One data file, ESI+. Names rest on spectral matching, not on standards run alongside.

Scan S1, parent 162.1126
1. 162.1127(100.0) "precursor"
2. 146.0340(2.6)
3. 139.9819(2.6)
4. 121.0397(3.8)
5. 103.0390(26.2) "C4H7O3+ (C3H9N lost)"
6. 102.0910(7.0) "C5H12NO+ (C2H4O2 lost)"
7. 85.0285(10.1) "C4H5O2+ (C3H11NO lost)"
8. 84.9598(9.7)
9. 84.0446(2.4) "C4H6NO+ (C3H10O2 lost)"
10. 60.0812(16.1) "C3H10N+ (C4H6O3 lost)"
11. 58.0657(3.2) "C3H8N+ (C4H8O3 lost)"
ID: The ion is C7H16NO3+. RT 28 s.

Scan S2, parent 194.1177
1. 194.1175(100.0) "precursor"
2. 148.1121(4.0) "C10H14N+ (CH2O2 lost)"
3. 136.0480(3.0)
4. 135.0440(71.1) "C8H7O2+ (C3H9N lost)"
5. 58.0656(20.5) "C3H8N+ (C8H8O2 lost)"
ID: C11H16NO2+; most likely C11H15NO2 as [M+H]+. No structure assigned. RT 37 s.
Chance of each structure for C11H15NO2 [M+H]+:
1,3-Benzodioxolylbutanamine, CCC(N)Cc1ccc2c(c1)OCO2, p=0.07
3-[[ethyl(methyl)amino]methyl]benzoic acid, CCN(C)Cc1cccc(C(=O)O)c1, p=0.04
CNC(C)Cc1cccc(C(=O)O)c1 (in silico), p=0.03
none of these, p=0.86

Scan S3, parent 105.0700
1. 105.0700(100.0) "precursor"
2. 103.0542(18.9)
3. 97.0078(4.2)
4. 95.0491(4.1)
5. 88.1116(0.8)
6. 84.0720(0.8)
7. 80.0580(0.8)
8. 79.0545(26.7) "C6H7+ (C2H2 lost)"
9. 78.9973(1.2)
10. 61.0284(0.8)
11. 60.0814(0.8)
12. 58.0655(1.0)
13. 53.0392(9.3) "C4H5+ (C4H4 lost)"
14. 52.0271(0.6)
15. 51.0234(0.8)
ID: The ion is C8H9+. RT 48 s.

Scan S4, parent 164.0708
1. 164.0707(100.0) "precursor"
2. 146.0603(3.6) "C9H8NO+ (H2O lost)"
3. 122.0604(10.3) "C7H8NO+ (C2H2O lost)"
4. 113.9635(2.1)
5. 81.0688(2.0)
ID: C9H10NO2+; most likely C9H9NO2 as [M+H]+. No structure assigned. RT 64 s.
Chance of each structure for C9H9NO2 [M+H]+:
O=C1CCc2cccc(O)c2N1, p=0.23
O=C1CCc2cc(O)ccc2N1, p=0.09
7-Hydroxy-3,4-dihydrocarbostyril, O=C1CCc2ccc(O)cc2N1, p=0.07
none of these, p=0.61

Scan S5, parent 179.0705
1. 179.0705(100.0) "precursor"
2. 161.0600(10.2) "C10H9O2+ (H2O lost)"
3. 155.9750(2.2)
4. 151.0755(7.6) "C9H11O2+ (CO lost)"
5. 123.0441(27.8) "C7H7O2+ (C3H4O lost)"
6. 119.0492(7.9) "C8H7O+ (C2H4O2 lost)"
7. 91.0543(2.8) "C7H7+ (C3H4O3 lost)"
8. 58.0657(1.6)
9. 56.9653(2.2)
ID: The ion is C10H11O3+. RT 130 s.

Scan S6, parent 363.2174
1. 363.2186(50.6) "precursor"
2. 345.2063(88.3) "C21H29O4+ (H2O lost)"
3. 327.1960(41.1) "C21H27O3+ (2 H2O lost)"
4. 317.2107(79.6) "C20H29O3+ (CH2O2 lost)"
5. 309.1850(12.4) "C21H25O2+ (3 H2O lost)"
6. 299.2006(47.8) "C20H27O2+ (CH2O2 + H2O lost)"
7. 291.1745(9.3) "C21H23O+ (H8O4 lost)"
8. 281.1905(55.8) "C20H25O+ (CH6O4 lost)"
9. 267.1743(9.8) "C19H23O+ (C2H8O4 lost)"
10. 245.1534(10.6) "C16H21O2+ (C5H10O3 lost)"
11. 239.1796(26.4) "C18H23+ (C3H8O5 lost)"
12. 237.1644(10.1) "C18H21+ (C3H10O5 lost)"
13. 223.1501(9.5)
14. 209.1332(9.3)
15. 201.1637(27.7) "C15H21+ (C6H10O5 lost)"
16. 199.1483(35.1) "C15H19+ (C6H12O5 lost)"
17. 183.1163(13.0) "C14H15+ (C7H16O5 lost)"
18. 163.1119(12.2) "C11H15O+"
19. 157.1018(8.6) "C12H13+"
20. 145.1014(50.4) "C11H13+"
21. 101.0595(9.3) "C5H9O2+"
22. 85.0650(100.0) "C5H9O+"
ID: C21H31O5+; most likely C21H30O5 as [M+H]+. No structure assigned. Class: Steroids and steroid derivatives. RT 171 s.
Chance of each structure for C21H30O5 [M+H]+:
5beta-Dihydroaldosterone, CC12CCC(=O)CC1CCC1C2C(O)CC2(C=O)C(C(=O)CO)CCC12, p=0.10
CC(=O)C1CCC2C3CCC4CC(=O)CCC4(C)C3C(O)CC12C(=O)O, p=0.05
none of these, p=0.85

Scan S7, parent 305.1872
1. 268.7393(4.0)
2. 245.1648(15.7) "C15H21N2O+ (C2H4O2 lost)"
3. 231.1994(3.7)
4. 228.0426(3.9)
5. 181.1046(3.2)
6. 180.1019(100.0) "C10H14NO2+ (C7H11NO lost)"
7. 175.9379(2.9)
8. 172.8597(3.0)
9. 168.1017(3.8)
10. 166.0865(18.6) "C9H12NO2+ (C8H13NO lost)"
11. 138.0916(3.5)
12. 124.0760(7.4) "C7H10NO+ (C10H15NO2 lost)"
13. 108.0807(5.0) "C7H10N+ (C10H15NO3 lost)"
14. 95.0857(12.1) "C7H11+"
ID: The ion is C17H25N2O3+. RT 197 s.

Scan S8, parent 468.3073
1. 468.3063(40.7) "precursor"
2. 360.2707(4.6)
3. 356.0593(4.6)
4. 156.0772(100.0) "C6H10N3O2+"
5. 110.0714(66.3) "C5H8N3+"
ID: The ion is C24H42N3O6+. Class: Carboxylic acids and derivatives. RT 216 s.
Chance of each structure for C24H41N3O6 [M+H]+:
CCCCCCCCC1OOC(CCCCCCCC(=O)NC(Cc2cnc[nH]2)C(=O)O)O1 (in silico), p=0.10
none of these, p=0.90

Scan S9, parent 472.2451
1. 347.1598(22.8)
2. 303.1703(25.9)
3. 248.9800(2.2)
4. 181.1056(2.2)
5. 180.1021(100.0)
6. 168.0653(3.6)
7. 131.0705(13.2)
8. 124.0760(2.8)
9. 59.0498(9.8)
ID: No confident match or formula. RT 225 s.

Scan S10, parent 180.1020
1. 180.1020(100.0) "precursor"
2. 162.0917(7.7) "C10H12NO+ (H2O lost)"
3. 156.9699(1.6)
4. 148.9622(0.5)
5. 140.0682(1.6)
6. 139.9885(0.5)
7. 138.0913(2.8) "C8H12NO+ (C2H2O lost)"
8. 134.0126(2.9)
9. 121.0888(9.0) "C8H11N+•"
10. 120.0808(15.1) "C8H10N+ (C2H4O2 lost)"
11. 116.9720(3.4)
12. 116.0020(5.5)
13. 107.0729(0.9)
14. 97.9915(5.7)
15. 56.9653(12.2)
ID: The ion is C10H14NO2+. RT 234 s.

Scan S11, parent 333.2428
1. 333.2419(100.0) "precursor"
2. 314.3568(5.1)
3. 255.2105(6.4) "C19H27+ (C2H6O3 lost)"
4. 234.0903(5.9)
5. 227.1789(6.2) "C17H23+ (C4H10O3 lost)"
6. 195.1324(6.1)
7. 167.1547(4.9)
8. 161.1323(9.0) "C12H17+ (C9H16O3 lost)"
9. 149.1311(4.8)
10. 147.1171(8.5) "C11H15+ (C10H18O3 lost)"
11. 145.1017(5.8) "C11H13+ (C10H20O3 lost)"
12. 135.1172(9.7) "C10H15+ (C11H18O3 lost)"
13. 133.1012(9.7) "C10H13+"
14. 131.0858(8.6) "C10H11+"
15. 121.1013(9.9) "C9H13+"
16. 119.0857(10.8) "C9H11+"
17. 107.0861(5.9) "C8H11+"
18. 95.0857(9.1) "C7H11+"
19. 93.0697(7.2) "C7H9+"
20. 81.0701(7.0) "C6H9+"
21. 80.9623(4.8)
22. 70.9523(4.3)
ID: The ion is C21H33O3+. RT 237 s.
Chance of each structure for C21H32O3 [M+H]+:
Alfaxalone, CC(=O)C1CCC2C3CCC4CC(O)CCC4(C)C3C(=O)CC12C, p=0.24
Epiandrosterone acetate, CC(=O)OC1CCC2(C)C(CCC3C4CCC(=O)C4(C)CCC32)C1, p=0.06
Dihydrotestosterone acetate, CC(=O)OC1CCC2C3CCC4CC(=O)CCC4(C)C3CCC12C, p=0.06
COC(=O)C1CC23CCC4C(C)(C=O)CCCC4(C)C2CCC1C3, p=0.04
none of these, p=0.60

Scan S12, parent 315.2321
1. 315.2317(100.0) "precursor"
2. 298.2251(9.0)
3. 297.2213(98.4) "C21H29O+ (H2O lost)"
4. 279.2113(29.0) "C21H27+ (2 H2O lost)"
5. 239.1800(9.9) "C18H23+ (C3H8O2 lost)"
6. 223.1480(8.8)
7. 203.1440(11.1) "C14H19O+ (C7H12O lost)"
8. 197.1332(8.2) "C15H17+ (C6H14O2 lost)"
9. 185.1330(11.8) "C14H17+ (C7H14O2 lost)"
10. 173.1324(35.5) "C13H17+ (C8H14O2 lost)"
11. 171.1172(21.4) "C13H15+ (C8H16O2 lost)"
12. 161.1326(11.9) "C12H17+ (C9H14O2 lost)"
13. 159.1173(34.5) "C12H15+ (C9H16O2 lost)"
14. 157.1014(11.7) "C12H13+ (C9H18O2 lost)"
15. 147.1169(18.1) "C11H15+ (C10H16O2 lost)"
16. 145.1009(36.5) "C11H13+ (C10H18O2 lost)"
17. 133.1013(8.5) "C10H13+ (C11H18O2 lost)"
18. 131.0855(20.3) "C10H11+ (C11H20O2 lost)"
19. 107.0858(22.2) "C8H11+"
20. 105.0702(7.9) "C8H9+"
21. 95.0857(9.1) "C7H11+"
22. 81.0701(20.4) "C6H9+"
ID: The ion is C21H31O2+. Class: Steroids and steroid derivatives. RT 240 s.
Chance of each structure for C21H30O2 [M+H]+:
CC(=O)C1CCC2=C3CC=C4CC(O)CCC4(C)C3CCC21C, p=0.24
none of these, p=0.76

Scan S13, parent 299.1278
1. 299.1270(5.6) "precursor"
2. 281.1176(13.2) "C18H17O3+ (H2O lost)"
3. 264.1100(2.6)
4. 263.1066(18.4) "C18H15O2+ (2 H2O lost)"
5. 245.0960(7.7) "C18H13O+ (3 H2O lost)"
6. 235.1111(7.1) "C17H15O+ (CH2O2 + H2O lost)"
7. 159.0808(4.1) "C11H11O+ (C7H8O3 lost)"
8. 149.0598(5.3) "C9H9O2+ (C9H10O2 lost)"
9. 145.0649(4.2) "C10H9O+ (C8H10O3 lost)"
10. 134.0682(4.4)
11. 133.0648(100.0) "C9H9O+ (C9H10O3 lost)"
12. 121.0650(4.7) "C8H9O+ (C10H10O3 lost)"
13. 108.0526(3.7)
14. 107.0492(71.8) "C7H7O+ (piece *Cc1cccc(O)c1)"
15. 105.0701(4.2) "C8H9+ (C10H10O4 lost)"
16. 79.0545(2.8) "C6H7+"
ID: C18H18O4, seen as [M+H]+. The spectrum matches Enterolactone, O=C1OCC(Cc2cccc(O)c2)C1Cc1cccc(O)c1 (MSI level 2). Belongs to Furanoid lignans. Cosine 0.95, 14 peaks. RT 253 s.

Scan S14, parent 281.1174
1. 281.1171(18.0) "precursor"
2. 263.1068(16.2) "C18H15O2+ (H2O lost)"
3. 245.0961(6.2) "C18H13O+ (2 H2O lost)"
4. 235.1116(2.2)
5. 149.0598(10.0) "C9H9O2+ (C9H8O lost)"
6. 134.0681(4.0)
7. 133.0649(100.0) "C9H9O+ (C9H8O2 lost)"
8. 107.0493(6.9) "C7H7O+ (C11H10O2 lost)"
9. 105.0699(4.1) "C8H9+ (C10H8O3 lost)"
ID: The ion is C18H17O3+. Class: Furanoid lignans. RT 253 s.
Chance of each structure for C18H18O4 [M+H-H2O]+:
Enterolactone, O=C1OCC(Cc2cccc(O)c2)C1Cc1cccc(O)c1, p=0.30
none of these, p=0.70

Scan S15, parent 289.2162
1. 289.2155(100.0) "precursor"
2. 230.1990(8.2)
3. 229.1948(79.3) "C17H25+ (C2H4O2 lost)"
4. 193.1231(26.4) "C12H17O2+ (C7H12 lost)"
5. 175.1484(11.8) "C13H19+ (C6H10O2 lost)"
6. 149.1324(54.0) "C11H17+ (C8H12O2 lost)"
7. 147.1166(22.1) "C11H15+ (C8H14O2 lost)"
8. 145.1010(8.3) "C11H13+ (C8H16O2 lost)"
9. 135.1168(29.7) "C10H15+ (C9H14O2 lost)"
10. 133.1012(48.7) "C10H13+ (C9H16O2 lost)"
11. 123.1171(20.8) "C9H15+ (C10H14O2 lost)"
12. 121.1014(26.7) "C9H13+ (C10H16O2 lost)"
13. 119.0856(23.9) "C9H11+ (C10H18O2 lost)"
14. 109.1012(29.9) "C8H13+ (C11H16O2 lost)"
15. 107.0856(24.0) "C8H11+ (C11H18O2 lost)"
16. 105.0037(23.2)
17. 97.1013(24.5) "C7H13+ (C12H16O2 lost)"
18. 95.0857(40.4) "C7H11+ (C12H18O2 lost)"
19. 93.0699(22.9) "C7H9+ (C12H20O2 lost)"
20. 90.9767(53.4)
21. 81.0701(28.8) "C6H9+"
22. 55.0548(8.4) "C4H7+"
ID: The ion is C19H29O2+. RT 256 s.

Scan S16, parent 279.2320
1. 279.2325(100.0) "precursor"
2. 261.2213(22.9) "C18H29O+ (H2O lost)"
3. 173.1317(8.5)
4. 161.1326(6.9) "C12H17+ (C6H14O2 lost)"
5. 147.1174(10.3) "C11H15+ (C7H16O2 lost)"
6. 145.1015(6.4) "C11H13+ (C7H18O2 lost)"
7. 137.1323(9.2) "C10H17+ (C8H14O2 lost)"
8. 135.1167(20.8) "C10H15+ (C8H16O2 lost)"
9. 133.1015(10.1) "C10H13+ (C8H18O2 lost)"
10. 131.0859(6.7) "C10H11+ (C8H20O2 lost)"
11. 123.1171(24.2) "C9H15+ (C9H16O2 lost)"
12. 121.1014(28.3) "C9H13+ (C9H18O2 lost)"
13. 109.1011(49.5) "C8H13+ (C10H18O2 lost)"
14. 107.0856(23.7) "C8H11+ (C10H20O2 lost)"
15. 95.0856(78.0) "C7H11+ (C11H20O2 lost)"
16. 93.0698(20.9) "C7H9+ (C11H22O2 lost)"
17. 85.0649(9.7) "C5H9O+ (C13H22O lost)"
18. 81.0700(87.2) "C6H9+ (C12H22O2 lost)"
19. 80.9481(26.0)
20. 79.0544(6.5) "C6H7+"
21. 69.0703(8.4) "C5H9+"
22. 67.0546(54.9) "C5H7+"
ID: The ion is C18H31O2+. Class: Fatty Acyls. RT 261 s.

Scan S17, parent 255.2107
1. 255.2107(100.0) "precursor"
2. 232.9275(2.8)
3. 213.1636(2.4) "C16H21+ (C3H6 lost)"
4. 199.1480(6.3) "C15H19+ (C4H8 lost)"
5. 187.1476(1.6) "C14H19+ (C5H8 lost)"
6. 185.1322(2.5) "C14H17+ (C5H10 lost)"
7. 173.1323(13.0) "C13H17+ (C6H10 lost)"
8. 161.1324(4.9) "C12H17+ (C7H10 lost)"
9. 159.1170(18.3) "C12H15+ (C7H12 lost)"
10. 158.9280(1.6)
11. 147.1165(7.3) "C11H15+ (C8H12 lost)"
12. 145.1013(8.4) "C11H13+ (C8H14 lost)"
13. 135.1167(1.6) "C10H15+ (C9H12 lost)"
14. 133.1011(2.7) "C10H13+ (C9H14 lost)"
15. 131.0853(2.3) "C10H11+ (C9H16 lost)"
16. 119.0858(2.6) "C9H11+ (C10H16 lost)"
17. 109.1012(2.0) "C8H13+ (C11H14 lost)"
18. 107.0855(6.1) "C8H11+ (C11H16 lost)"
19. 105.0698(1.9) "C8H9+ (C11H18 lost)"
20. 95.0856(2.5) "C7H11+ (C12H16 lost)"
21. 93.0698(2.4) "C7H9+ (C12H18 lost)"
22. 81.0700(6.3) "C6H9+ (C13H18 lost)"
ID: The ion is C19H27+. Class: Steroids and steroid derivatives. RT 277 s.

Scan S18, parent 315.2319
1. 315.2316(100.0) "precursor"
2. 297.2206(27.1) "C21H29O+ (H2O lost)"
3. 273.2211(13.5) "C19H29O+ (C2H2O lost)"
4. 255.2102(17.4) "C19H27+ (C2H4O2 lost)"
5. 253.1957(6.6) "C19H25+ (C2H6O2 lost)"
6. 187.1483(5.5) "C14H19+ (C7H12O2 lost)"
7. 185.1321(6.7) "C14H17+ (C7H14O2 lost)"
8. 173.1322(7.8) "C13H17+ (C8H14O2 lost)"
9. 171.1169(7.5) "C13H15+ (C8H16O2 lost)"
10. 161.1321(5.9) "C12H17+ (C9H14O2 lost)"
11. 159.1168(9.8) "C12H15+ (C9H16O2 lost)"
12. 147.1174(10.5) "C11H15+ (C10H16O2 lost)"
13. 145.1013(8.2) "C11H13+ (C10H18O2 lost)"
14. 133.1013(11.0) "C10H13+ (C11H18O2 lost)"
15. 123.0805(6.8) "C8H11O+ (C13H20O lost)"
16. 121.1011(11.8) "C9H13+ (C12H18O2 lost)"
17. 119.0854(7.7) "C9H11+ (C12H20O2 lost)"
18. 109.1012(7.8) "C8H13+"
19. 107.0855(10.2) "C8H11+"
20. 95.0855(12.4) "C7H11+"
21. 93.0697(5.6) "C7H9+"
22. 85.0649(7.9) "C5H9O+"
ID: The ion is C21H31O2+. Class: Steroids and steroid derivatives. RT 286 s.
Chance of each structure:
5beta-pregn-11-ene-3,20-dione, CC(=O)C1CCC2C3CCC4CC(=O)CCC4(C)C3C=CC12C as [M+H]+, p=0.37
5beta-dihydrodeoxycorticosterone, CC12CCC(=O)CC1CCC1C2CCC2(C)C(C(=O)CO)CCC12 as [M+H-H2O]+, p=0.04
none of these, p=0.59

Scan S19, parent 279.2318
1. 279.2341(32.6) "precursor"
2. 219.0568(11.4)
3. 159.1160(6.0)
4. 138.9325(4.6)
5. 137.1322(8.7) "C10H17+ (C8H14O2 lost)"
6. 135.1166(11.0) "C10H15+ (C8H16O2 lost)"
7. 133.1012(5.1) "C10H13+ (C8H18O2 lost)"
8. 123.1167(25.3) "C9H15+ (C9H16O2 lost)"
9. 121.1012(19.9) "C9H13+ (C9H18O2 lost)"
10. 109.1011(43.7) "C8H13+ (C10H18O2 lost)"
11. 107.0858(6.9) "C8H11+ (C10H20O2 lost)"
12. 97.0978(4.6)
13. 95.0855(93.0) "C7H11+ (C11H20O2 lost)"
14. 93.0696(7.8) "C7H9+ (C11H22O2 lost)"
15. 83.0857(6.6) "C6H11+ (C12H20O2 lost)"
16. 81.0701(100.0) "C6H9+ (C12H22O2 lost)"
17. 80.9480(31.2)
18. 79.0543(4.6) "C6H7+"
19. 76.1032(4.5)
20. 73.9558(4.4)
21. 69.0702(4.9) "C5H9+"
22. 67.0546(63.6) "C5H7+"
ID: The ion is C18H31O2+. Class: Fatty Acyls. RT 288 s.

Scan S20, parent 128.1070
1. 128.1070(100.0) "precursor"
2. 122.0192(1.3)
3. 88.9684(1.0)
4. 88.0757(1.6) "C4H10NO+ (C3H4 lost)"
5. 71.0689(0.8)
6. 70.0655(25.1) "C4H8N+ (C3H6O lost)"
7. 69.0703(8.6) "C5H9+ (C2H5NO lost)"
8. 55.9349(4.1)
9. 55.0547(1.2) "C4H7+ (C3H7NO lost)"
ID: The ion is C7H14NO+. RT 293 s.

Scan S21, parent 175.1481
1. 175.1479(100.0) "precursor"
2. 151.9380(7.9)
3. 147.1167(20.3) "C11H15+ (C2H4 lost)"
4. 135.0442(4.4)
5. 133.1009(38.7) "C10H13+ (C3H6 lost)"
6. 119.0856(36.7) "C9H11+ (C4H8 lost)"
7. 105.0700(24.8) "C8H9+ (C5H10 lost)"
8. 98.9843(17.9)
9. 95.0857(16.8) "C7H11+ (C6H8 lost)"
10. 93.0701(7.0) "C7H9+ (C6H10 lost)"
11. 91.0542(5.9) "C7H7+ (C6H12 lost)"
12. 81.0699(21.1) "C6H9+ (C7H10 lost)"
13. 79.0545(5.6) "C6H7+ (C7H12 lost)"
ID: The ion is C13H19+. RT 319 s.

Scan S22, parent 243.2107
1. 243.2106(100.0) "precursor"
2. 202.9785(3.0)
3. 201.1642(4.4) "C15H21+ (C3H6 lost)"
4. 187.1484(11.8) "C14H19+ (C4H8 lost)"
5. 173.1325(5.2) "C13H17+ (C5H10 lost)"
6. 161.1320(9.9) "C12H17+ (C6H10 lost)"
7. 159.1175(3.5) "C12H15+ (C6H12 lost)"
8. 149.1327(5.1) "C11H17+ (C7H10 lost)"
9. 147.1172(25.9) "C11H15+ (C7H12 lost)"
10. 145.1009(4.8) "C11H13+ (C7H14 lost)"
11. 135.1166(7.1) "C10H15+ (C8H12 lost)"
12. 133.1011(6.4) "C10H13+ (C8H14 lost)"
13. 131.0854(4.8) "C10H11+ (C8H16 lost)"
14. 126.0135(3.5)
15. 121.1009(12.1) "C9H13+ (C9H14 lost)"
16. 119.0857(5.1) "C9H11+ (C9H16 lost)"
17. 109.1015(6.7) "C8H13+ (C10H14 lost)"
18. 107.0858(4.7) "C8H11+ (C10H16 lost)"
19. 95.0855(11.2) "C7H11+ (C11H16 lost)"
20. 93.0699(6.1) "C7H9+ (C11H18 lost)"
21. 81.0700(6.2) "C6H9+ (C12H18 lost)"
22. 67.0546(4.2) "C5H7+ (C13H20 lost)"
ID: The ion is C18H27+. RT 320 s.

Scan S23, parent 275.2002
1. 275.2002(100.0) "precursor"
2. 257.1894(17.7) "C18H25O+ (H2O lost)"
3. 239.1800(15.5) "C18H23+ (2 H2O lost)"
4. 215.1794(16.8) "C16H23+ (C2H4O2 lost)"
5. 193.1223(10.2) "C12H17O2+ (C6H10 lost)"
6. 179.1067(9.7) "C11H15O2+ (C7H12 lost)"
7. 175.1480(11.7) "C13H19+ (C5H8O2 lost)"
8. 167.1067(9.5) "C10H15O2+ (C8H12 lost)"
9. 161.1325(26.4) "C12H17+ (C6H10O2 lost)"
10. 159.1169(10.6) "C12H15+ (C6H12O2 lost)"
11. 147.1167(28.8) "C11H15+ (C7H12O2 lost)"
12. 145.1009(10.2) "C11H13+ (C7H14O2 lost)"
13. 135.1168(27.7) "C10H15+ (C8H12O2 lost)"
14. 133.1012(27.1) "C10H13+ (C8H14O2 lost)"
15. 121.1011(18.5) "C9H13+ (C9H14O2 lost)"
16. 119.0854(21.2) "C9H11+ (C9H16O2 lost)"
17. 109.1013(17.0) "C8H13+ (C10H14O2 lost)"
18. 107.0855(20.8) "C8H11+ (C10H16O2 lost)"
19. 105.0698(19.9) "C8H9+ (C10H18O2 lost)"
20. 95.0855(22.7) "C7H11+ (C11H16O2 lost)"
21. 93.0700(25.4) "C7H9+ (C11H18O2 lost)"
22. 81.0701(21.9) "C6H9+ (C12H18O2 lost)"
ID: The ion is C18H27O2+. RT 343 s.

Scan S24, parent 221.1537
1. 221.1533(68.8) "precursor"
2. 203.1430(33.9) "C14H19O+ (H2O lost)"
3. 185.1327(17.0) "C14H17+ (2 H2O lost)"
4. 175.1480(19.5) "C13H19+ (CH2O2 lost)"
5. 175.1113(6.0) "C12H15O+ (C2H6O lost)"
6. 165.0910(13.5) "C10H13O2+ (C4H8 lost)"
7. 162.1355(7.2)
8. 161.1325(100.0) "C12H17+ (C2H4O2 lost)"
9. 161.0958(6.1) "C11H13O+ (C3H8O lost)"
10. 159.1168(19.2) "C12H15+ (C2H6O2 lost)"
11. 156.9694(10.8)
12. 133.1012(11.2) "C10H13+ (C4H8O2 lost)"
13. 127.0750(6.5) "C7H11O2+ (C7H10 lost)"
14. 121.1009(6.6) "C9H13+ (C5H8O2 lost)"
15. 119.0856(18.8) "C9H11+ (C5H10O2 lost)"
16. 107.0855(33.8) "C8H11+ (C6H10O2 lost)"
17. 105.0697(16.9) "C8H9+ (C6H12O2 lost)"
18. 95.0853(5.9) "C7H11+ (C7H10O2 lost)"
19. 93.0699(17.4) "C7H9+ (C7H12O2 lost)"
20. 85.0649(7.1) "C5H9O+ (C9H12O lost)"
21. 81.0700(14.7) "C6H9+ (C8H12O2 lost)"
22. 79.0542(6.1) "C6H7+ (C8H14O2 lost)"
ID: The ion is C14H21O2+. RT 343 s.

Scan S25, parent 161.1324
1. 161.1326(100.0) "precursor"
2. 134.1043(2.1)
3. 133.1012(29.8) "C10H13+ (C2H4 lost)"
4. 132.0887(0.9)
5. 119.0856(46.7) "C9H11+ (C3H6 lost)"
6. 117.0698(1.3)
7. 107.0850(2.0) "C8H11+ (C4H6 lost)"
8. 106.0733(2.8)
9. 105.0699(44.0) "C8H9+ (C4H8 lost)"
10. 95.0856(3.8) "C7H11+ (C5H6 lost)"
11. 93.0699(9.7) "C7H9+ (C5H8 lost)"
12. 91.0544(16.5) "C7H7+ (C5H10 lost)"
13. 81.0701(12.3) "C6H9+ (C6H8 lost)"
14. 79.0545(4.7) "C6H7+ (C6H10 lost)"
15. 69.0703(4.4) "C5H9+ (C7H8 lost)"
16. 67.0547(4.3) "C5H7+ (C7H10 lost)"
17. 55.0547(2.6) "C4H7+ (C8H10 lost)"
ID: The ion is C12H17+. Possibly an in-source product of S23. RT 343 s.

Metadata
Sample origin: Rattus norvegicus
Instrument: Q Exactive
Study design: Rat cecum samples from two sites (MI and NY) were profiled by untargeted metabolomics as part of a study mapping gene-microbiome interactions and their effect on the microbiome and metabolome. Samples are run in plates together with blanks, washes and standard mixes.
Material: cecum
Extract: 50% MeOH
Method: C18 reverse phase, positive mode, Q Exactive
Setting: site NY
Data set: CMI - SEED - Cecum Metabolomics
